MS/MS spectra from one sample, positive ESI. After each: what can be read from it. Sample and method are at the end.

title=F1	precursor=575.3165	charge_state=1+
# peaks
575.3166 <100%> "C26H44N6NaO7+ (precursor)"
558.2895 <5%> "C26H41N5NaO7+ loss of NH3"
462.2322 <44%> "C20H33N5NaO6+"
445.2053 <6%> "C20H30N4NaO6+"
365.1799 <13%> "C15H26N4NaO5+"
348.1897 <4%> "C16H27N3NaO4+"
268.1266 <3%> "C10H19N3NaO4+"
235.1052 <6%> "C10H16N2NaO3+"
222.1212 <4%> "C9H17N3NaO2+"
138.0525 <2%> "C5H9NNaO2+"
END
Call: Ion C26H44N6NaO7+, likely [M+Na]+ of C26H44N6O7; structure open. Likely class: Polypeptides. Confidence 0.97. Elutes at 150 s.
Chance of each structure for C26H44N6O7 [M+Na]+: 43% CCC(C)C(NC(=O)C(N)CC(N)=O)C(=O)N1CCCC1C(=O)N1CCCC1C(=O)NC(CC(C)C)C(=O)O | 3% CCC(C)C(NC(=O)C1CCCN1C(=O)C1CCCN1C(=O)C(NC(=O)C(N)CC(N)=O)C(C)CC)C(=O)O (in silico) | 54% not listed

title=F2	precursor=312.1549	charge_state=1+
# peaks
285.1444 <54%> "C13H21N2O5+ loss of HCN"
266.1494 <6%> "C13H20N3O3+ loss of CH2O2"
239.1386 <6%> "C12H19N2O3+ loss of C2H3NO2"
211.1450 <4%> "C11H19N2O2+"
153.0659 <100%> "C7H9N2O2+"
132.1023 <4%> "C6H14NO2+"
126.0551 <14%> "C6H8NO2+"
109.0761 <86%> "C6H9N2+"
86.0965 <6%> "C5H12N+"
END
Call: Ion formula probably C14H22N3O5+. Confidence 0.66. Elutes at 154 s.

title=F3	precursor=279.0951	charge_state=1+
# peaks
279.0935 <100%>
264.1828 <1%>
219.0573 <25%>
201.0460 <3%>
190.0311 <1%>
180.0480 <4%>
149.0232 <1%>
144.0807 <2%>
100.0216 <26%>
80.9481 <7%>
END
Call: No annotation. Elutes at 247 s.

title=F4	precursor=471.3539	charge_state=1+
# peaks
426.3336 <100%> "C23H44N3O4+ loss of CH3NO"
327.2639 <29%> "C18H35N2O3+"
299.2581 <26%> "C18H35O3+"
284.2228 <33%> "C16H30NO3+"
266.2117 <34%> "C16H28NO2+"
256.2249 <25%>
238.2172 <54%> "C15H28NO+"
189.1239 <50%> "C8H17N2O3+"
153.1273 <30%> "C10H17O+"
86.0964 <53%> "C5H12N+"
END
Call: Composition C24H47N4O5+; not identified further. Likely class: Peptidomimetics. Confidence 0.99. Elutes at 300 s.

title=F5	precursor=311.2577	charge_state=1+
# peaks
311.2576 <100%> "C19H35O3+ (precursor)"
135.1169 <13%> "C10H15+"
121.1011 <20%> "C9H13+"
109.1013 <12%> "C8H13+"
107.0858 <12%> "C8H11+"
97.1011 <21%> "C7H13+"
95.0856 <24%> "C7H11+"
93.0698 <12%> "C7H9+"
83.0857 <26%> "C6H11+"
81.0703 <23%> "C6H9+"
END
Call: Composition C19H35O3+; not identified further. Likely class: Glycerolipids. Confidence 1.00. Elutes at 292 s.

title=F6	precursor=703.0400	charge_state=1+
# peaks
325.0677 <100%>
190.0323 <14%>
172.0428 <21%> "C7H10NO2S+"
146.0271 <10%> "C5H8NO2S+"
128.0530 <27%> "C6H10NS+"
END
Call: C19H22F3N2O21S+ fits the precursor and fragments; [M+H]+ of C19H21F3N2O21S. Structure not assigned. Elutes at 228 s.

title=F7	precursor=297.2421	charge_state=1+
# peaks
279.2319 <100%> "C18H31O2+ loss of H2O"
261.2201 <32%>
232.9275 <30%>
161.1323 <19%> "C12H17+"
135.1169 <21%> "C10H15+"
121.1013 <24%> "C9H13+"
109.1012 <31%> "C8H13+"
95.0855 <41%> "C7H11+"
93.0699 <18%> "C7H9+"
81.0701 <39%> "C6H9+"
END
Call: Composition C18H33O3+; not identified further. Confidence 1.00. Elutes at 291 s.

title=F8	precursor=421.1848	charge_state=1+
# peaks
421.1837 <19%> "C21H26N4NaO4+ (precursor)"
394.1738 <100%> "C20H25N3NaO4+ loss of HCN"
311.1010 <5%> "C15H16N2NaO4+"
297.1216 <3%>
283.1055 <15%> "C14H16N2NaO3+"
275.1389 <10%> "C15H19N2O3+"
247.1061 <12%> "C11H16N2NaO3+"
229.0954 <10%> "C11H14N2NaO2+"
200.0678 <3%>
84.0809 <3%>
END
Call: Ion C21H26N4NaO4+, likely [M+Na]+ of C21H26N4O4; structure open. Confidence 0.98. Elutes at 175 s.

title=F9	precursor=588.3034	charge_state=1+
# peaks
588.3024 <10%> "C29H42N5O8+ (precursor)"
344.1819 <100%> "C15H26N3O6+"
326.1708 <6%> "C15H24N3O5+"
245.1311 <11%>
229.1183 <24%> "C10H17N2O4+"
227.1028 <63%> "C10H15N2O4+"
217.1337 <28%> "C13H17N2O+"
199.1076 <45%> "C9H15N2O3+"
183.1129 <8%> "C9H15N2O2+"
120.0808 <7%> "C8H10N+"
END
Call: Ion C29H42N5O8+, likely [M+H]+ of C29H41N5O8; structure open. Likely class: Polypeptides. Confidence 0.98. Elutes at 154 s.
Chance of each structure for C29H41N5O8 [M+H]+: 18% CC(C)C(NC(=O)C(CCC(=O)O)NC(=O)C1CCCN1C(=O)C(Cc1ccccc1)NC(=O)C1CCCN1)C(=O)O (in silico) | 3% CC(C)C(NC(=O)C(CCC(=O)O)NC(=O)C1CCCN1C(=O)C1CCCN1C(=O)C(N)Cc1ccccc1)C(=O)O (in silico) | 79% not listed

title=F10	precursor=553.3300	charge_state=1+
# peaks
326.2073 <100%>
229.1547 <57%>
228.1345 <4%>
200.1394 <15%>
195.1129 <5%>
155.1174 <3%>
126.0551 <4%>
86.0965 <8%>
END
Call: No confident match or formula. Elutes at 156 s.

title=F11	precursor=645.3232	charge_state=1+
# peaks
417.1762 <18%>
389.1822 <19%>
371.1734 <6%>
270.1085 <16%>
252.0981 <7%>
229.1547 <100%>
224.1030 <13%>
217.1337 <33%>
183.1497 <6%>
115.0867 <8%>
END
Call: No annotation. Elutes at 172 s.

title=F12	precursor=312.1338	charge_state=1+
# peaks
312.1341 <100%> "C17H18N3O3+ (precursor)"
295.1073 <84%> "C17H15N2O3+ loss of NH3"
285.1810 <6%>
266.1291 <3%>
191.0357 <9%>
188.0706 <15%> "C11H10NO2+"
156.0809 <24%> "C11H10N+"
153.1024 <5%> "C8H13N2O+"
146.0601 <3%>
126.0913 <8%> "C7H12NO+"
END
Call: Ion C17H18N3O3+, likely [M+H]+ of C17H17N3O3; structure open. Confidence 0.82. Elutes at 193 s.

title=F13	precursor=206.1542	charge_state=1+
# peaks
206.1541 <30%> "C13H20NO+ (precursor)"
122.0965 <77%> "C8H12N+ loss of C5H8O"
105.0700 <100%> "C8H9+"
85.0650 <6%> "C5H9O+"
END
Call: Ion C13H20NO+, likely [M+H]+ of C13H19NO; structure open. Likely class: Fatty Acyls. Confidence 1.00. Elutes at 230 s.
Chance of each structure for C13H19NO [M+H]+: 19% N-(2-phenylethyl)pentanamide, CCCCC(=O)NCCc1ccccc1 | 19% 3-methyl-n-(2-phenylethyl)butanamide, CC(C)CC(=O)NCCc1ccccc1 | 3% 2-Methylbutyric acid 2-phenylethylamide, CCC(C)C(=O)NCCc1ccccc1 | 59% not listed

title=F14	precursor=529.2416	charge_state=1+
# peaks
412.1617 <18%> "C20H22N5O5+"
352.2053 <9%>
301.1293 <25%>
284.1028 <100%> "C15H14N3O3+"
242.0924 <7%> "C13H12N3O2+"
239.0816 <8%> "C14H11N2O2+"
170.0603 <13%> "C11H8NO+"
130.0652 <56%> "C9H8N+"
101.0710 <12%> "C4H9N2O+"
84.0446 <10%> "C4H6NO+"
END
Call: Ion C25H33N6O7+, likely [M+H]+ of C25H32N6O7; structure open. Confidence 0.94. Elutes at 146 s.

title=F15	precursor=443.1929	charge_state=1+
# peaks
300.1336 <18%> "C16H18N3O3+"
257.1281 <3%>
229.1329 <3%>
201.1384 <4%>
153.0659 <43%> "C7H9N2O2+"
132.0809 <5%> "C9H10N+"
128.0708 <3%>
120.0808 <7%> "C8H10N+"
116.0706 <100%> "C5H10NO2+"
109.0761 <79%> "C6H9N2+"
END
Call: Ion C22H27N4O6+, likely [M+H]+ of C22H26N4O6; structure open. Likely class: Carboxylic acids and derivatives. Confidence 0.95. Elutes at 175 s.

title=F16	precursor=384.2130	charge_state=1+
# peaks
348.3241 <4%>
338.2081 <14%> "C17H28N3O4+ loss of CH2O2"
267.1338 <100%> "C13H19N2O4+"
239.1396 <4%> "C12H19N2O3+"
215.1396 <53%> "C10H19N2O3+"
198.1446 <3%>
169.1332 <4%>
153.9260 <3%>
142.0859 <4%>
END
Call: Ion C18H30N3O6+, likely [M+H]+ of C18H29N3O6; structure open. Confidence 0.98. Elutes at 194 s.

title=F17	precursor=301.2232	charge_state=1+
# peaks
301.2230 <100%> "C14H29N4O3+ (precursor)"
284.1973 <10%> "C14H26N3O3+ loss of NH3"
242.1742 <12%>
175.1189 <17%> "C6H15N4O2+"
158.0924 <24%> "C6H12N3O2+"
131.0683 <20%>
130.0655 <19%> "C9H8N+"
116.0706 <8%> "C5H10NO2+"
115.0867 <9%> "C5H11N2O+"
112.0869 <10%> "C5H10N3+"
END
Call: Ion C14H29N4O3+, likely [M+H]+ of C14H28N4O3; structure open. Likely class: Carboxylic acids and derivatives. Confidence 0.95. Elutes at 173 s.

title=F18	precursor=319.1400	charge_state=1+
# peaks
319.1396 <26%> "C15H19N4O4+ (precursor)"
273.1344 <100%> "C14H17N4O2+ loss of CH2O2"
255.1245 <10%> "C14H15N4O+ loss of CH2O2 + H2O"
206.0560 <36%> "C9H8N3O3+"
205.0722 <79%> "C9H9N4O2+"
178.0613 <18%> "C8H8N3O2+"
END
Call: Ion C15H19N4O4+, likely [M+H]+ of C15H18N4O4; structure open. Likely class: Carboxylic acids and derivatives. Confidence 0.99. Elutes at 191 s.
Chance of each structure for C15H18N4O4 [M+H]+: 15% CCC(C)C(NC(=O)c1ccc2nc(C)[nH]c(=O)c2n1)C(=O)O (in silico) | 85% not listed

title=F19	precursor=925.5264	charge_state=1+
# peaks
474.2590 <90%> "C21H42NNaO7P+"
431.2169 <100%>
431.1609 <5%>
413.2067 <29%>
311.2578 <18%>
195.0028 <4%>
120.9660 <5%>
END
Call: Composition C42H84N2NaO14P2+; not identified further. Likely class: Glycerophospholipids. Confidence 0.98. Elutes at 295 s.

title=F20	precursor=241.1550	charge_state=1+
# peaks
241.1544 <100%> "C12H21N2O3+ (precursor)"
223.2603 <3%>
215.9759 <3%>
209.0289 <4%>
144.1019 <33%> "C7H14NO2+ loss of C5H7NO"
116.1068 <7%> "C6H14NO+"
98.0965 <17%> "C6H12N+"
88.0395 <11%> "C3H6NO2+"
84.0809 <4%> "C5H10N+"
END
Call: Composition C12H21N2O3+; not identified further. Likely class: Carboxylic acids and derivatives. Confidence 0.99. Elutes at 190 s.

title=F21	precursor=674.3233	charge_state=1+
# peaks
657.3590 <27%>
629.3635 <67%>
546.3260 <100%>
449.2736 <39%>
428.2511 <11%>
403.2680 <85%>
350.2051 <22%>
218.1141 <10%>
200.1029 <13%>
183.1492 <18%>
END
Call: Unassigned. Elutes at 132 s.

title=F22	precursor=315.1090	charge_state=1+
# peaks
315.1082 <100%> "C15H15N4O4+ (precursor)"
283.0822 <30%> "C14H11N4O3+ loss of CH4O"
272.1033 <8%> "C14H14N3O3+ loss of HNCO"
258.0870 <40%> "C13H12N3O3+ loss of C2H3NO"
230.0925 <1%>
216.1140 <5%> "C12H14N3O+ loss of C3HNO3"
214.0980 <7%> "C12H12N3O+"
184.0869 <23%> "C11H10N3+"
159.0917 <24%> "C10H11N2+"
END
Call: Ion C15H15N4O4+, likely [M+H]+ of C15H14N4O4; structure open. Likely class: Pteridines and derivatives. Confidence 0.97. Elutes at 159 s.

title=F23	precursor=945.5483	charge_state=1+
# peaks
473.2759 <63%>
376.2242 <8%>
245.1278 <12%> "C14H17N2O2+"
229.1547 <100%> "C11H21N2O3+"
217.1336 <21%> "C13H17N2O+"
120.0807 <6%> "C8H10N+"
END
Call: Composition C50H73N8O10+; not identified further. Likely class: Polypeptides. Confidence 0.95. Elutes at 165 s.

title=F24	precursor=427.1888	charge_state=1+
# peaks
409.1798 <36%> "C20H29N2O5S+ loss of H2O"
381.1835 <7%> "C19H29N2O4S+ loss of CH2O2"
368.6984 <5%>
352.1566 <8%> "C18H26NO4S+ loss of C2H5NO2"
324.1628 <100%> "C17H26NO3S+"
306.1507 <10%>
278.1754 <6%> "C16H24NO3+"
266.1741 <23%> "C15H24NO3+"
END
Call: Ion C20H31N2O6S+, likely [M+H]+ of C20H30N2O6S; structure open. Likely class: Carboxylic acids and derivatives. Confidence 0.97. Elutes at 291 s.

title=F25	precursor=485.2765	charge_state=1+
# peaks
485.2804 <6%> "C26H37N4O5+ (precursor)"
257.1284 <62%> "C15H17N2O2+"
241.1547 <29%> "C12H21N2O3+"
229.1335 <39%> "C14H17N2O+"
201.1387 <100%> "C13H17N2+"
132.0808 <93%> "C9H10N+"
105.0697 <3%>
84.0808 <19%> "C5H10N+"
END
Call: Composition C26H37N4O5+; not identified further. Likely class: Carboxylic acids and derivatives. Confidence 0.92. Elutes at 179 s.

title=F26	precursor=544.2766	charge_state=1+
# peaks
379.1995 <11%>
351.2026 <100%> "C17H27N4O4+"
266.1132 <58%> "C12H16N3O4+"
211.1439 <7%> "C11H19N2O2+"
183.1491 <66%> "C10H19N2O+"
183.0760 <14%> "C8H11N2O3+"
120.0811 <4%>
86.0968 <7%> "C5H12N+"
END
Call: Ion C27H38N5O7+, likely [M+H]+ of C27H37N5O7; structure open. Confidence 0.92. Elutes at 175 s.
Chance of each structure for C27H37N5O7 [M+H]+: 21% CCC(C)C(NC(=O)C1CCCN1C(=O)CNC(=O)C1CCC(=O)N1)C(=O)NC(Cc1ccccc1)C(=O)O (in silico) | 79% not listed

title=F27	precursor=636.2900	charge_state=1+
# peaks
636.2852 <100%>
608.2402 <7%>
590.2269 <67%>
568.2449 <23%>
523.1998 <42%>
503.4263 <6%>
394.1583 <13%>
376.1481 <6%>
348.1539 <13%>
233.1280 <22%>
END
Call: No confident match or formula. Elutes at 169 s.

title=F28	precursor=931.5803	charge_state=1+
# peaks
466.2930 <21%> "C22H45NO7P+"
448.2822 <22%> "C22H43NO6P+"
325.2734 <100%> "C20H37O3+"
294.2808 <7%>
155.0106 <3%>
END
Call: Composition C44H89N2O14P2+; not identified further. Likely class: Glycerophospholipids. Confidence 0.96. Elutes at 304 s.

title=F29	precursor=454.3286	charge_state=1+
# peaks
426.3330 <100%> "C23H44N3O4+ loss of CO"
327.2640 <39%> "C18H35N2O3+"
284.2216 <41%> "C16H30NO3+"
282.2788 <58%> "C18H36NO+"
266.2112 <38%> "C16H28NO2+"
256.2279 <38%> "C15H30NO2+"
238.2170 <58%> "C15H28NO+"
211.1817 <37%>
189.1235 <38%> "C8H17N2O3+"
86.0966 <86%> "C5H12N+"
END
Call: Ion C24H44N3O5+, likely [M+H]+ of C24H43N3O5; structure open. Likely class: Peptidomimetics. Confidence 0.99. Elutes at 301 s.

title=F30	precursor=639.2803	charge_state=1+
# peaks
639.2798 <29%> "C28H43N6O9S+ (precursor)"
621.2699 <12%> "C28H41N6O8S+ loss of H2O"
318.1448 <17%>
270.1427 <16%>
221.1286 <14%> "C12H17N2O2+"
191.0484 <12%>
169.1337 <12%> "C9H17N2O+"
146.0269 <21%> "C5H8NO2S+"
120.0808 <100%> "C8H10N+"
86.0965 <37%> "C5H12N+"
END
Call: Ion C28H43N6O9S+, likely [M+H]+ of C28H42N6O9S; structure open. Likely class: Carboxylic acids and derivatives. Confidence 0.94. Elutes at 144 s.

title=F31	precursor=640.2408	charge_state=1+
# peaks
640.2410 <69%> "C29H39N5NaO8S+ (precursor)"
576.2429 <100%> "C28H35N5NaO7+ loss of CH4OS"
479.1894 <30%>
435.2006 <9%>
433.1837 <13%>
382.1732 <12%>
380.1588 <8%>
339.1318 <7%>
332.1221 <12%>
285.1204 <11%>
END
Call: Ion C29H39N5NaO8S+, likely [M+Na]+ of C29H39N5O8S; structure open. Confidence 0.95. Elutes at 149 s.

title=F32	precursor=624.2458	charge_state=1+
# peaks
624.2466 <100%> "C29H39N5NaO7S+ (precursor)"
527.1938 <19%>
509.1843 <1%>
481.1878 <13%> "C23H30N4NaO4S+"
382.1729 <5%>
380.1259 <11%>
285.1206 <6%>
283.0730 <4%>
138.0525 <4%> "C5H9NNaO2+"
116.0708 <1%> "C5H10NO2+"
END
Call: Ion C29H39N5NaO7S+, likely [M+Na]+ of C29H39N5O7S; structure open. Confidence 0.99. Elutes at 182 s.
Chance of each structure for C29H39N5O7S [M+Na]+: 18% CSCCC(NC(=O)C1CCC(=O)N1)C(=O)N1CCCC1C(=O)NC(Cc1ccccc1)C(=O)N1CCCC1C(=O)O (in silico) | 82% not listed

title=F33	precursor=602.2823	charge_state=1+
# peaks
437.2044 <5%> "C20H29N4O7+"
409.2081 <15%> "C19H29N4O6+"
362.2076 <23%> "C19H28N3O4+"
338.1345 <21%> "C15H20N3O6+"
277.1656 <10%>
241.0818 <5%> "C10H13N2O5+"
197.1285 <28%> "C10H17N2O2+"
169.1336 <100%> "C9H17N2O+"
164.0817 <11%> "C8H10N3O+"
136.0868 <6%> "C7H10N3+"
END
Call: Ion C29H40N5O9+, likely [M+H]+ of C29H39N5O9; structure open. Confidence 0.92. Elutes at 162 s.
Chance of each structure for C29H39N5O9 [M+H]+: 20% CC(C)C(NC(=O)C1CCCN1C(=O)C(CCC(=O)O)NC(=O)C1CCC(=O)N1)C(=O)NC(Cc1ccccc1)C(=O)O (in silico) | 80% not listed

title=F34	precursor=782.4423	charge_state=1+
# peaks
555.3139 <100%> "C25H43N6O8+"
409.2449 <10%>
308.1963 <19%> "C16H26N3O3+"
248.1242 <16%> "C9H18N3O5+"
211.1443 <11%> "C11H19N2O2+"
200.1393 <19%> "C9H18N3O2+"
183.1492 <14%> "C10H19N2O+"
147.0765 <10%> "C5H11N2O3+"
126.0550 <10%> "C6H8NO2+"
86.0965 <25%> "C5H12N+"
END
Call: Ion C35H60N9O11+, likely [M+H]+ of C35H59N9O11; structure open. Likely class: Polypeptides. Confidence 0.98. Elutes at 133 s.
Chance of each structure for C35H59N9O11 [M+H]+: 43% CCC(C)C(NC(=O)C(N)CC(N)=O)C(=O)N1CCCC1C(=O)N1CCCC1C(=O)NC(CC(C)C)C(=O)NC(C(=O)NC(CCC(N)=O)C(=O)O)C(C)O | 57% not listed

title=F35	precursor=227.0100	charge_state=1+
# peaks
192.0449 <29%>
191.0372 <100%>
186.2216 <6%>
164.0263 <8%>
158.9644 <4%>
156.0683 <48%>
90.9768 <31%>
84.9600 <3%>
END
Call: Unassigned. Elutes at 279 s.

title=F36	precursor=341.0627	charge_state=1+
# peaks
341.0627 <100%> "C14H17N2O4S2+ (precursor)"
206.0275 <49%> "C10H8NO2S+"
196.0428 <9%> "C9H10NO2S+"
172.0428 <70%> "C7H10NO2S+"
146.0271 <41%> "C5H8NO2S+"
136.0393 <5%> "C7H6NO2+"
128.0529 <70%> "C6H10NS+"
100.0216 <8%> "C4H6NS+"
94.0651 <4%> "C6H8N+"
82.0653 <7%> "C5H8N+"
END
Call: Ion C14H17N2O4S2+, likely [M+H]+ of C14H16N2O4S2; structure open. Likely class: Carboxylic acids and derivatives. Confidence 0.99. Elutes at 188 s.

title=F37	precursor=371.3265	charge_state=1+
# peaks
371.3269 <40%> "C21H43N2O3+ (precursor)"
308.2935 <8%> "C20H38NO+ loss of CH5NO2"
268.2633 <15%> "C17H34NO+"
147.1130 <14%> "C6H15N2O2+"
130.0863 <22%> "C6H12NO2+"
129.1023 <29%> "C6H13N2O+"
84.0809 <100%> "C5H10N+"
END
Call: Composition C21H43N2O3+; not identified further. Likely class: Carboxylic acids and derivatives. Confidence 1.00. Elutes at 295 s.

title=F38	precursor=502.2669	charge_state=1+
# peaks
502.2718 <33%> "C25H36N5O6+ (precursor)"
387.2030 <100%> "C20H27N4O4+"
369.1924 <53%> "C20H25N4O3+"
263.1388 <57%> "C14H19N2O3+"
240.1340 <39%> "C11H18N3O3+"
222.1239 <46%> "C11H16N3O2+"
129.1021 <64%> "C6H13N2O+"
120.0809 <49%> "C8H10N+"
116.0707 <66%> "C5H10NO2+"
84.0810 <39%> "C5H10N+"
END
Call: Ion C25H36N5O6+, likely [M+H]+ of C25H35N5O6; structure open. Confidence 0.95. Elutes at 141 s.
Chance of each structure for C25H35N5O6 [M+H]+: 20% NCCCCC(NC(=O)C1CCC(=O)N1)C(=O)NC(Cc1ccccc1)C(=O)N1CCCC1C(=O)O (in silico) | 80% not listed

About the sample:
Source: Bacillus subtilis
MS platform: Q Exactive
Study design: Interaction between Bacillus subtilis 3610 and Pseudomonas chlororaphis PCL1606 colonies on LB agar, including matrix-deficient (Triple) and T6SS mutant strains, sampled over time. LC-MS/MS metabolomics of agar samples from monocultures and pairwise interactions.
Genotype: wild type
Time: 96 h
Medium: LB agar
Study: Pseud Bac timecourse 2
